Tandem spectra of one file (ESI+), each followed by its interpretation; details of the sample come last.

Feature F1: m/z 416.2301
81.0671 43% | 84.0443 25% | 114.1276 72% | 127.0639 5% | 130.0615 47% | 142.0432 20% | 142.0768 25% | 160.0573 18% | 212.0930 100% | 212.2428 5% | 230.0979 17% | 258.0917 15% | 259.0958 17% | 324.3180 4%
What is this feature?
No annotation. Retention time: 20.5 min.

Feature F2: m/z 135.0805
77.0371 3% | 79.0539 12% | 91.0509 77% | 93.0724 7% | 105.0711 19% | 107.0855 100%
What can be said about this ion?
C9H11O+; most likely C9H10O as [M+H]+. No structure assigned. Retention time: 20.6 min.
Possible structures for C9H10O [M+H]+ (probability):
  3,4-Dimethylbenzaldehyde, Cc1ccc(C=O)cc1C, p=0.10
  2,4-Dimethylbenzaldehyde, Cc1ccc(C=O)c(C)c1, p=0.10
  something else, p=0.80

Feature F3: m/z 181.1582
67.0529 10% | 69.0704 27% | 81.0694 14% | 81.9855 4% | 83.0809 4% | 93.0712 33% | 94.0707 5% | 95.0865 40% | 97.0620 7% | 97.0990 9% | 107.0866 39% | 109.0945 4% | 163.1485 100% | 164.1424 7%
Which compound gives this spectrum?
Composition C12H21O+; not identified further. Retention time: 21.3 min.

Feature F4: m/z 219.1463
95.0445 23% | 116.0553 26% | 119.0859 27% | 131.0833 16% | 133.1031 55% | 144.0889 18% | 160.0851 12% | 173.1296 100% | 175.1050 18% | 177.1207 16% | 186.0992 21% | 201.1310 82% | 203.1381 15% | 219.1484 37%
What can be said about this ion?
No annotation. Retention time: 21.3 min.

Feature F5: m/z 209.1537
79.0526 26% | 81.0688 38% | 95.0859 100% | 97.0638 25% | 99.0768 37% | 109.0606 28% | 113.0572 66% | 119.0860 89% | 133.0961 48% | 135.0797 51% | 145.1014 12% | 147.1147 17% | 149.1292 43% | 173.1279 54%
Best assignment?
Composition C13H21O2+; not identified further. Retention time: 21.8 min.
Possible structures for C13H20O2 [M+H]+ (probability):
  CC12CCC(O)C(C)(C)C1=CCCC2=O, p=0.12
  CC1CC=C2C(C)(C)CC(=O)CC2(C)O1, p=0.06
  something else, p=0.82

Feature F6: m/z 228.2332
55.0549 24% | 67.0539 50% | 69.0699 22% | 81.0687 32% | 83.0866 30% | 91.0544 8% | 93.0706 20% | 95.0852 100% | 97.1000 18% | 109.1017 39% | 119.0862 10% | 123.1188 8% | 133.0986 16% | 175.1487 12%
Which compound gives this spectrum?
Composition C14H30NO+; not identified further. Retention time: 22.3 min.

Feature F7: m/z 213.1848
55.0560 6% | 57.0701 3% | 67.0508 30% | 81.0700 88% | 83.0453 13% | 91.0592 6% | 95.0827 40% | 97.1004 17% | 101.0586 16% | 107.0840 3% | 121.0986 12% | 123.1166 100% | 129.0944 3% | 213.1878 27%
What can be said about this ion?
Composition C13H25O2+; not identified further. Retention time: 22.3 min.

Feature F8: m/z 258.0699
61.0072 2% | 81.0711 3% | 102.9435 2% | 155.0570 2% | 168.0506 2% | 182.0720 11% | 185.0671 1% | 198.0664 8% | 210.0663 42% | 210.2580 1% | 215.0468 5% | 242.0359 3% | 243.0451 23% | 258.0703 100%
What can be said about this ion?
C13H12N3OS+; most likely C13H11N3OS as [M+H]+. No structure assigned. Retention time: 22.4 min.

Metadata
Source: Nocardia sp.
Acquired on: 6530A Q-TOF LC/MS
Study design: Extracts of environmental Streptomyces and Nocardia actinobacterial isolates from Mexico were profiled by LC-MS/MS for natural products discovery. The design is a survey of isolates without treatment groups.
Latitude and longitude as deposited: 26.59 N, 102.03 W
Strain: CC227C
Study: Mexican Actinobacterial Isolates
Keywords: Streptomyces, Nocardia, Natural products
